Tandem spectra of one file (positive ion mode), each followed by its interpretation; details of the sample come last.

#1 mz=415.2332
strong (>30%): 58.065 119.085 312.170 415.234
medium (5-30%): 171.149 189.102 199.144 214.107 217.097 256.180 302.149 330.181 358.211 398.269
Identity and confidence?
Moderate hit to Tentoxin, CC(C)CC1NC(=O)C(C)N(C)C(=O)CNC(=O)C(=Cc2ccccc2)N(C)C1=O; C22H30N4O4 as [M+H]+. The formula is firmer than the structure. Eluted at 12.2 min.
Peaks: 58.065: C3H8N+; 171.149: C9H19N2O+; 189.102: C11H13N2O+; 199.144: C10H19N2O2+; 217.097: C12H13N2O2+; 256.180: C16H22N3+; 302.149: C16H20N3O3+; 312.170: C18H22N3O2+; 330.181: C18H24N3O3+ (C4H7NO lost); 358.211: C20H28N3O3+ (C2H3NO lost); 415.234: C22H31N4O4+ (precursor)

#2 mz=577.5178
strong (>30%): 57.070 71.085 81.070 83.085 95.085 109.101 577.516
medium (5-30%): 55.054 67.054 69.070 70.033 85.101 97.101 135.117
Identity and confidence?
Tentative composition C37H69O4+. Eluted at 12.2 min.
Peaks: 55.054: C4H7+; 57.070: C4H9+; 67.054: C5H7+; 69.070: C5H9+; 71.085: C5H11+; 81.070: C6H9+; 83.085: C6H11+; 85.101: C6H13+; 95.085: C7H11+; 97.101: C7H13+; 109.101: C8H13+; 135.117: C10H15+; 577.516: C37H69O4+ (precursor)

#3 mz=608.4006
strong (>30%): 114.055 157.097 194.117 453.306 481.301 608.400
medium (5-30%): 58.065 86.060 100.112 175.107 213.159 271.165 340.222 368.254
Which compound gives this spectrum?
Likely formula C31H53N5O7 ([M+H]+, ion C31H54N5O7+). Eluted at 12.2 min.
Peaks: 58.065: C3H8N+; 86.060: C4H8NO+; 100.112: C6H14N+; 114.055: C5H8NO2+; 157.097: C7H13N2O2+; 175.107: C7H15N2O3+; 194.117: C11H16NO2+; 213.159: C11H21N2O2+; 271.165: C13H23N2O4+; 340.222: C17H30N3O4+; 368.254: C19H34N3O4+; 453.306: C23H41N4O5+; 481.301: C24H41N4O6+; 608.400: C31H54N5O7+ (precursor)
Ranked candidates for C31H53N5O7 [M+H]+: CCC(C)C1NC(=O)C2CCCN2C(=O)C(C(C)CC)OC(=O)CCNC(=O)C(C)N(C)C(=O)C(C(C)CC)N(C)C1=O 7%; CCC(C)C1N=C(O)C2CCCN2C(=O)C(CC(C)C)OC(=O)CCN=C(O)C(C)N(C)C(=O)C(C(C)CC)N(C)C1=O 6%; other 87%

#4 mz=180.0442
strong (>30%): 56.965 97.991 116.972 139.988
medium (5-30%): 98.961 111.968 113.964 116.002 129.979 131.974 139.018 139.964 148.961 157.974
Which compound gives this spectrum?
Not annotated. Eluted at 12.2 min.

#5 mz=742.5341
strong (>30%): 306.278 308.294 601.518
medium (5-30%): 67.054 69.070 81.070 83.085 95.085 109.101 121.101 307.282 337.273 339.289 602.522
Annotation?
Fragments are those of a phosphatidylethanolamine. Mass fits PE 36:3, C41H76NO8P, as [M+H]+. Eluted at 12.2 min.
Peaks: 67.054: C5H7+; 69.070: C5H9+; 81.070: C6H9+; 83.085: C6H11+; 95.085: C7H11+; 109.101: C8H13+; 121.101: C9H13+; 306.278: C20H36NO+; 308.294: C20H38NO+; 337.273: C21H37O3+; 339.289: C21H39O3+; 601.518: C39H69O4+

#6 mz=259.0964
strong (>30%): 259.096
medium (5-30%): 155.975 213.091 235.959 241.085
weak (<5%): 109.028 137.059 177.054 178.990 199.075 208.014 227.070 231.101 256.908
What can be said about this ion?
Likely formula C15H14O4 ([M+H]+, ion C15H15O4+). Eluted at 12.3 min.
Peaks: 109.028: C6H5O2+; 137.059: C8H9O2+; 177.054: C10H9O3+ (C5H6O lost); 199.075: C13H11O2+ (C2H4O2 lost); 213.091: C14H13O2+ (CH2O2 lost); 227.070: C14H11O3+ (CH4O lost); 231.101: C14H15O3+ (CO lost); 241.085: C15H13O3+ (H2O lost); 259.096: C15H15O4+ (precursor)

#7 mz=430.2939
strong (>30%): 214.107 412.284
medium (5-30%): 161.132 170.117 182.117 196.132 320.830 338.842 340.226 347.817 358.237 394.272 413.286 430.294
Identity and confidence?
Level 2: C26H39NO4 | [M+H]+ | CCC(C)c1c(O)c(C(=O)C2C3C(C)CC(C)CC3C=CC2C2(C)OC2C)c(O)n1C. Eluted at 12.3 min.
Peaks: 161.132: C12H17+; 170.117: C9H16NO2+; 182.117: C10H16NO2+; 196.132: C11H18NO2+; 214.107: C10H16NO4+; 340.226: C22H30NO2+ (C4H10O2 lost); 358.237: C22H32NO3+ (C4H8O lost); 412.284: C26H38NO3+ (H2O lost); 430.294: C26H40NO4+ (precursor)

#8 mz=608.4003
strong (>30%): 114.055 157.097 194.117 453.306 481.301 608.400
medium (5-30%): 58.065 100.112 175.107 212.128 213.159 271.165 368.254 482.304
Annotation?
Likely formula C31H53N5O7 ([M+H]+, ion C31H54N5O7+). Class: Peptidomimetics. Eluted at 12.4 min.
Peaks: 58.065: C3H8N+; 100.112: C6H14N+; 114.055: C5H8NO2+; 157.097: C7H13N2O2+; 175.107: C7H15N2O3+; 194.117: C11H16NO2+; 212.128: C11H18NO3+; 213.159: C11H21N2O2+; 271.165: C13H23N2O4+; 368.254: C19H34N3O4+; 453.306: C23H41N4O5+; 481.301: C24H41N4O6+; 608.400: C31H54N5O7+ (precursor)
Ranked candidates for C31H53N5O7 [M+H]+: CCC(C)C1NC(=O)C2CCCN2C(=O)C(C(C)CC)OC(=O)CCNC(=O)C(C)N(C)C(=O)C(C(C)CC)N(C)C1=O 7%; CCC(C)C1N=C(O)C2CCCN2C(=O)C(CC(C)C)OC(=O)CCN=C(O)C(C)N(C)C(=O)C(C(C)CC)N(C)C1=O 6%; other 87%

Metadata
Instrument: Q Exactive
Preparation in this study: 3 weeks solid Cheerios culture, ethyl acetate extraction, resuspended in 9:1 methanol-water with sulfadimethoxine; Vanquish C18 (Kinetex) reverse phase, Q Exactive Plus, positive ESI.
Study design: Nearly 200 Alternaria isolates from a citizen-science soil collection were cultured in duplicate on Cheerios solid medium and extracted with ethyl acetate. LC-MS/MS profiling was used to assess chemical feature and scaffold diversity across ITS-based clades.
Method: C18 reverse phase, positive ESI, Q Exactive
Run type: pooled QC
Study: Chemical and Genetic Fungal Diversity
Accession: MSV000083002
